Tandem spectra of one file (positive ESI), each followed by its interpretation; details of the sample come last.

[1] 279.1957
Medium:
97.0648 [C6H9O+] / 111.0804 [C7H11O+] / 119.0855 [C9H11+] / 123.1169 [C9H15+] / 133.1014 [C10H13+] / 135.0803 [C9H11O+] / 135.1168 [C10H15+] / 145.1012 [C11H13+] / 147.1168 [C11H15+] / 153.0907 / 167.1071 / 233.1902 [C16H25O+ (loss of CH2O2)]
Tall:
67.0546 [C5H7+] / 71.0859 [C5H11+] / 81.0701 [C6H9+] / 93.0698 [C7H9+] / 95.0493 [C6H7O+] / 95.0855 [C7H11+] / 99.0806 [C6H11O+] / 107.0854 [C8H11+] / 109.0649 [C7H9O+] / 109.1011 [C8H13+] / 121.1012 [C9H13+] / 123.0805 / 151.1118 [C10H15O+] / 163.1119 [C11H15O+] / 261.1859 [C17H25O2+ (loss of H2O)] / 279.1958 [C17H27O3+ precursor]
Annotation: Level 3: related to FA 18:3;O, with -CH4 (-16.0313 Da). Formula C17H26O3, [M+H]+. The formula is firmer than the structure. Eluted at 4.3 min.

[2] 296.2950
Short:
55.0549 [C4H7+] / 56.9861 / 121.1017 [C9H13+] / 200.9990
Medium:
57.0704 [C4H9+] / 69.0705 [C5H9+] / 71.0861 [C5H11+] / 81.0699 [C6H9+] / 83.0857 [C6H11+] / 85.1016 [C6H13+] / 95.0855 [C7H11+] / 109.1013 [C8H13+] / 125.0967 [C8H13O+] / 135.1175 [C10H15+] / 237.2224 [C16H29O+ (loss of C3H9N)] / 243.2111
Tall:
296.2950 [C19H38NO+ precursor]
Annotation: Composition C19H38NO+; not identified further. Confidence 0.93. Eluted at 5.3 min.

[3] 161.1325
Short:
55.0548 [C4H7+] / 91.0542
Medium:
62.0605 / 105.0700 [C8H9+ (loss of C4H8)] / 133.1013 [C10H13+ (loss of C2H4)] / 161.1325 [C12H17+ precursor]
Tall:
119.0856 [C9H11+ (loss of C3H6)]
Annotation: Composition C12H17+; not identified further. Confidence 1.00. Eluted at 2.3 min.

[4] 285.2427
Medium:
55.0547 [C4H7+] / 57.0704 [C4H9+] / 71.0496 [C4H7O+] / 83.0858 [C6H11+] / 93.0700 [C7H9+] / 101.0599 / 107.0858 [C8H11+] / 111.1169 [C8H15+] / 119.0857 [C9H11+] / 121.1012 [C9H13+] / 133.1013 [C10H13+] / 135.1171 [C10H15+] / 137.0961 / 137.1327 [C10H17+] / 147.1171 [C11H15+] / 161.1327 / 193.1954
Tall:
67.0546 [C5H7+] / 69.0703 [C5H9+] / 81.0701 [C6H9+] / 95.0856 [C7H11+] / 97.1014 [C7H13+] / 109.1012 [C8H13+] / 123.1170 [C9H15+] / 203.1798 / 211.2059 / 221.1904 / 239.2009
Annotation: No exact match. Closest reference: FA 18:2;O ([M+H]+ 297.2424), shifted by -12.0000 (-C). Ion C17H33O3+, neutral C17H32O3. The formula is firmer than the structure. Eluted at 5.2 min.

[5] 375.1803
Short:
81.0336 [C5H5O+] / 107.0861 [C8H11+] / 121.1017 [C9H13+] / 133.0650 [C9H9O+] / 135.0808 [C9H11O+] / 149.0962 [C10H13O+] / 357.1336
Medium:
73.0289 [C3H5O2+] / 95.0855 [C7H11+] / 109.1011 [C8H13+] / 123.0809 / 131.0496 [C9H7O+] / 135.1170 [C10H15+] / 151.0397 [C8H7O3+] / 151.0755 [C9H11O2+] / 161.0599 [C10H9O2+] / 163.0753 [C10H11O2+] / 175.0758 [C11H11O2+] / 175.1483 [C13H19+] / 191.0707 [C11H11O3+] / 193.1590 [C13H21O+] / 195.1013 [C11H15O3+] / 221.1170 [C13H17O3+] / 253.0862
Tall:
137.0599 [C8H9O2+] / 167.0702 [C9H11O3+] / 177.0911 [C11H13O2+] / 193.0861 [C11H13O3+]
Annotation: Composition C21H27O6+; not identified further. Confidence 0.97. Eluted at 2.8 min.

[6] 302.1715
Medium:
57.0198 / 59.9129 / 74.9863 / 99.0438 [C5H7O2+] / 238.1191 [C11H16N3O3+ (loss of C2H8O2)]
Tall:
70.0655 [C4H8N+] / 256.1292 [C11H18N3O4+ (loss of C2H6O)] / 284.1611 [C13H22N3O4+ (loss of H2O)] / 302.1711 [C13H24N3O5+ precursor]
Annotation: Ion formula probably C13H24N3O5+. This ion alone may not settle the call. Confidence 0.69. Eluted at 0.5 min.

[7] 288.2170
Short:
86.0238 / 95.0493 [C6H7O+]
Medium:
88.0490 / 95.0858 [C7H11+] / 99.0442 [C5H7O2+] / 109.0651 [C7H9O+] / 119.0866 [C9H11+] / 127.0758 [C7H11O2+] / 137.0965 [C9H13O+] / 147.1169 [C11H15+] / 165.1278 / 189.1278 [C13H17O+ (loss of C2H13NO3)] / 207.1008 / 253.1431 / 271.1487
Tall:
207.1384 [C13H19O2+ (loss of C2H11NO2)] / 225.1489 [C13H21O3+ (loss of C2H9NO)]
Annotation: C15H30NO4+; most likely C15H26O4 as [M+NH4]+. No structure assigned. Confidence 0.95. Eluted at 2.9 min.

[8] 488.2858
Short:
55.0548 [C4H7+] / 79.0545 [C6H7+] / 83.0858 / 99.0441 / 121.1008 [C9H13+] / 135.0807 / 153.0914 / 209.1174 [C12H17O3+]
Medium:
81.0702 [C6H9+] / 93.0698 [C7H9+] / 95.0857 [C7H11+] / 97.1012 [C7H13+] / 107.0857 [C8H11+] / 135.1172 [C10H15+] / 145.1012 [C11H13+] / 171.1015 [C9H15O3+] / 181.1226 [C11H17O2+] / 189.1124 [C9H17O4+] / 283.1541 [C15H23O5+] / 453.2490 [C24H37O8+ (loss of H2O + NH3)]
Tall:
125.0962 [C8H13O+] / 163.1120 [C11H15O+] / 227.1280 [C12H19O4+] / 245.1385 [C12H21O5+]
Annotation: Composition C24H42NO9+; not identified further. This ion alone may not settle the call. Confidence 0.92. Eluted at 4.3 min.

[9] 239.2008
Medium:
57.0705 [C4H9+] / 71.0859 [C5H11+] / 91.0538 [C7H7+] / 105.0700 [C8H9+] / 119.0859 [C9H11+] / 123.0807 / 137.0964 [C9H13O+] / 137.1330 [C10H17+] / 149.0963 / 161.1327 [C12H17+ (loss of C3H10O2)] / 165.1277 [C11H17O+ (loss of C4H10O)]
Tall:
55.0548 [C4H7+] / 67.0546 [C5H7+] / 69.0702 [C5H9+] / 81.0701 [C6H9+] / 83.0857 [C6H11+] / 95.0856 [C7H11+] / 97.1013 [C7H13+] / 107.0857 [C8H11+] / 109.1012 [C8H13+] / 111.1170 [C8H15+] / 121.1013 [C9H13+] / 123.1167 [C9H15+] / 133.1011 / 147.1170 / 179.1800 [C13H23+ (loss of C2H4O2)] / 203.1792 [C15H23+ (loss of 2 H2O)] / 221.1899 [C15H25O+ (loss of H2O)]
Annotation: Composition C15H27O2+; not identified further. Confidence 1.00. Eluted at 5.0 min.

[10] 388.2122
Short:
74.8744
Medium:
127.1410
Tall:
105.0334 [C7H5O+] / 163.0756 [C10H11O2+] / 255.2327
Annotation: Composition C22H30NO5+; not identified further. Confidence 0.93. Eluted at 5.5 min.

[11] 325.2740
Medium:
55.0546 [C4H7+] / 57.0704 [C4H9+] / 71.0496 [C4H7O+] / 71.0860 [C5H11+] / 79.0545 [C6H7+] / 85.0648 [C5H9O+] / 93.0700 [C7H9+] / 97.0651 [C6H9O+] / 111.0808 [C7H11O+] / 123.0808 / 149.1334 [C11H17+] / 261.2571 [C19H33+ (loss of CH2O2 + H2O)] / 271.2422 [C20H31+ (loss of 3 H2O)] / 289.2528 [C20H33O+ (loss of 2 H2O)] / 325.2734 [C20H37O3+ precursor]
Tall:
67.0546 [C5H7+] / 69.0702 [C5H9+] / 81.0702 [C6H9+] / 83.0857 [C6H11+] / 95.0856 [C7H11+] / 97.1011 [C7H13+] / 107.0854 [C8H11+] / 109.1013 [C8H13+] / 121.1011 [C9H13+] / 123.1169 [C9H15+] / 135.1167 [C10H15+] / 307.2630 [C20H35O2+ (loss of H2O)] / 313.1620
Annotation: Composition C20H37O3+; not identified further. Confidence 1.00. Eluted at 5.2 min.

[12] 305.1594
Medium:
57.0340 [C3H5O+] / 67.0548 [C5H7+] / 69.0701 [C5H9+] / 71.0495 [C4H7O+] / 79.0545 [C6H7+] / 81.0700 [C6H9+] / 83.0496 [C5H7O+] / 87.0442 [C4H7O2+] / 91.0543 [C7H7+] / 95.0856 [C7H11+] / 99.0443 [C5H7O2+] / 101.0602 [C5H9O2+] / 107.0858 [C8H11+] / 119.0859 [C9H11+] / 123.0805 / 125.0959 [C8H13O+] / 177.0908 [C11H13O2+] / 195.1022 [C11H15O3+] / 203.1277 [C10H19O4+] / 213.1120 [C11H17O4+ (loss of C3H8O3)]
Tall:
93.0701 [C7H9+] / 121.1013 [C9H13+] / 131.0857 [C10H11+] / 139.1121 [C9H15O+] / 149.0961 [C10H13O+] / 167.1067 [C10H15O2+] / 185.1173 [C10H17O3+] / 305.1628 [C14H25O7+ precursor]
Annotation: C14H25O7+; most likely C14H24O7 as [M+H]+. No structure assigned. Confidence 0.80. Eluted at 2.5 min.

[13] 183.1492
Short:
123.0804 / 125.0598 / 140.0469 / 165.0912
Medium:
57.0704 [C4H9+] / 95.0492 [C6H7O+ (loss of C4H12N2)] / 123.0441 / 155.0704 / 156.1384 [C9H18NO+ (loss of HCN)]
Tall:
72.0811 [C4H10N+]
Annotation: C10H19N2O+; most likely C10H18N2O as [M+H]+. No structure assigned. Confidence 0.99. Eluted at 3.1 min.

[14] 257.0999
Medium:
71.0495 [C4H7O+] / 95.0491 [C6H7O+] / 97.0648 [C6H9O+] / 101.0598 [C5H9O2+] / 109.0651 [C7H9O+] / 111.0440 [C6H7O2+] / 111.0803 [C7H11O+] / 123.0806 / 125.0597 [C7H9O2+] / 125.0965 [C8H13O+] / 133.0650 [C9H9O+] / 133.1010 / 141.0908 [C8H13O2+] / 155.0687 [C6H12NaO3+] / 165.0905 [C10H13O2+ (loss of H5NaO4)] / 175.0760 / 179.0703 [C10H11O3+ (loss of H7NaO3)] / 179.1066 / 209.1169 / 221.1175 / 239.1276 / 246.8262
Tall:
95.0855 [C7H11+] / 99.0439 [C5H7O2+] / 137.0595 [C8H9O2+] / 140.1068 / 197.1166 / 257.0999 [C10H18NaO6+ precursor]
Annotation: C10H18NaO6+; most likely C10H18O6 as [M+Na]+. No structure assigned. Likely class: Hydroxy acids and derivatives. This ion alone may not settle the call. Confidence 0.92. Eluted at 2.1 min.

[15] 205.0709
Medium:
57.0341 [C3H5O+] / 61.0289 [C2H5O2+] / 71.0496 [C4H7O+] / 73.0288 [C3H5O2+] / 83.0493 [C5H7O+] / 84.0446 / 95.0131 [C5H3O2+] / 95.0491 [C6H7O+] / 97.0649 [C6H9O+] / 109.0649 [C7H9O+ (loss of CH4O5)] / 111.0441 [C6H7O2+ (loss of C2H6O4)] / 133.0077 / 145.0496 [C6H9O4+ (loss of C2H4O2)] / 151.0184 / 151.0745 / 159.1128 / 159.1230
Tall:
60.0449 / 69.0339 [C4H5O+] / 72.0811 / 81.0337 [C5H5O+] / 85.0285 [C4H5O2+] / 97.0285 [C5H5O2+] / 99.0442 [C5H7O2+] / 109.0285 [C6H5O2+ (loss of C2H8O4)] / 118.0858 / 127.0391 [C6H7O3+ (loss of C2H6O3)] / 129.0546 [C6H9O3+ (loss of C2H4O3)]
Annotation: Composition C8H13O6+; not identified further. Confidence 1.00. Eluted at 0.3 min.

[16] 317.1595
Medium:
55.0548 [C4H7+] / 67.0546 [C5H7+] / 81.0702 [C6H9+] / 83.0857 [C6H11+] / 95.0857 [C7H11+] / 97.0651 [C6H9O+] / 99.0075 [C4H3O3+] / 99.0442 [C5H7O2+] / 105.0699 [C8H9+] / 109.0286 [C6H5O2+] / 111.0804 [C7H11O+] / 119.0857 [C9H11+] / 121.0648 [C8H9O+] / 139.0754 [C8H11O2+] / 143.0854 [C11H11+] / 171.0809 [C12H11O+] / 197.1170 [C11H17O3+] / 207.1016 [C12H15O3+]
Tall:
91.0543 [C7H7+] / 93.0700 [C7H9+] / 107.0492 [C7H7O+] / 133.1012 [C10H13+] / 151.1118 [C10H15O+] / 161.0961 [C11H13O+] / 179.1068 [C11H15O2+] / 189.0910 [C12H13O2+] / 225.1122 [C12H17O4+ (loss of C3H8O3)] / 299.1494 [C15H23O6+ (loss of H2O)]
Annotation: Composition C15H25O7+; not identified further. Confidence 0.99. Eluted at 3.2 min.

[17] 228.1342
Medium:
68.9559 / 78.8840 / 86.0966 [C5H12N+] / 115.0874 [C5H11N2O+] / 145.1461 / 167.0695 [C9H11O3+ (loss of CH7N3)] / 168.0732 / 170.1175 [C9H16NO2+ (loss of CH2N2O)] / 210.1249 [C10H16N3O2+ (loss of H2O)] / 228.1378
Tall:
70.0654 [C4H8N+] / 154.0980 [C7H12N3O+ (loss of C3H6O2)] / 182.0926 [C8H12N3O2+ (loss of C2H6O)]
Annotation: C10H18N3O3+; most likely C10H17N3O3 as [M+H]+. No structure assigned. Confidence 0.75. Eluted at 0.5 min.

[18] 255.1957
Medium:
55.0547 [C4H7+] / 67.0546 [C5H7+] / 71.0496 [C4H7O+] / 83.0493 [C5H7O+] / 85.1014 [C6H13+] / 109.1016 [C8H13+] / 125.0964 [C8H13O+] / 139.1118 [C9H15O+] / 163.1483 / 201.1633 / 209.1904 [C14H25O+ (loss of CH2O2)]
Tall:
57.0705 [C4H9+] / 69.0703 [C5H9+] / 71.0859 [C5H11+] / 81.0701 [C6H9+] / 83.0857 [C6H11+] / 93.0699 [C7H9+] / 95.0856 [C7H11+] / 97.0649 [C6H9O+] / 97.1011 [C7H13+] / 107.0857 [C8H11+] / 113.0598 [C6H9O2+] / 121.1010 [C9H13+] / 125.0597 [C7H9O2+] / 135.1170 [C10H15+] / 149.1329 [C11H17+] / 219.2108 / 237.1843 [C15H25O2+ (loss of H2O)]
Annotation: Level 3: related to FA 14:1, with +CO (+27.9949 Da). That gives C15H26O3 ([M+H]+). The formula is firmer than the structure. Eluted at 5.3 min.

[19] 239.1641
Medium:
55.0548 [C4H7+] / 67.0545 [C5H7+] / 81.0336 [C5H5O+] / 81.0700 [C6H9+] / 83.0494 [C5H7O+] / 83.0857 [C6H11+] / 93.0700 [C7H9+] / 95.0492 [C6H7O+] / 95.0857 [C7H11+] / 105.0699 [C8H9+] / 106.0372 / 107.0858 [C8H11+] / 109.0654 [C7H9O+] / 109.1013 [C8H13+] / 111.0807 [C7H11O+] / 123.0805 / 125.0958 [C8H13O+] / 127.0757 [C7H11O2+] / 133.1015 [C10H13+] / 147.1174 [C11H15+ (loss of C3H8O3)] / 149.0964 [C10H13O+ (loss of C4H10O2)] / 153.0908 [C9H13O2+ (loss of C5H10O)] / 157.1013 [C12H13+ (loss of C2H10O3)] / 175.1120 [C12H15O+ (loss of C2H8O2)] / 193.1224 [C12H17O2+ (loss of C2H6O)] / 197.0120 / 221.1535 [C14H21O2+ (loss of H2O)]
Tall:
105.0336 [C7H5O+]
Annotation: Composition C14H23O3+; not identified further. Confidence 0.93. Eluted at 5.0 min.

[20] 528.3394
Short:
57.0340 / 61.0291 [C2H5O2+] / 71.0498 / 125.0959
Medium:
69.0340 [C4H5O+] / 91.0389 [C3H7O3+] / 99.0443 [C5H7O2+] / 109.0285 [C6H5O2+] / 163.0602 [C6H11O5+]
Tall:
85.0286 [C4H5O2+] / 97.0286 [C5H5O2+] / 127.0390 [C6H7O3+] / 145.0497 [C6H9O4+]
Annotation: C24H50NO11+; most likely C24H46O11 as [M+NH4]+. No structure assigned. Likely class: Fatty Acyls. Confidence 0.98. Eluted at 4.4 min.

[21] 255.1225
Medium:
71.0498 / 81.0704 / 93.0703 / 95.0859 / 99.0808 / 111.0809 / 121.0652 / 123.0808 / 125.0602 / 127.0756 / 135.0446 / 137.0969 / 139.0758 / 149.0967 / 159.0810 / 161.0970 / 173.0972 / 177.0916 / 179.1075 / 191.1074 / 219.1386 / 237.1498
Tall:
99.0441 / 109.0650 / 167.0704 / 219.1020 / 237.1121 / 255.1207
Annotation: Unknown. Eluted at 2.2 min.

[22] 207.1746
Short:
53.9384
Medium:
56.9070 / 86.9224 / 91.0547 [C7H7+] / 95.0856 [C7H11+] / 105.0704 [C8H9+] / 109.0654 [C7H9O+ (loss of C7H14)] / 119.0859 [C9H11+ (loss of C5H12O)] / 121.1019 [C9H13+ (loss of C5H10O)] / 133.1015 [C10H13+ (loss of C4H10O)] / 166.0977 / 207.1751 [C14H23O+ precursor]
Tall:
57.0704 [C4H9+] / 85.0651 [C5H9O+] / 107.0856 [C8H11+] / 149.0957 [C10H13O+ (loss of C4H10)]
Annotation: Composition C14H23O+; not identified further. Confidence 1.00. Eluted at 5.4 min.

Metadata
Species: Homo sapiens
MS platform: Q Exactive
Study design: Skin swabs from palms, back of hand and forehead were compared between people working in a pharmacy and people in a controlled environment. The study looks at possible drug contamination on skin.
Material: skin swab
Data set: Pharm vs Control Skin study
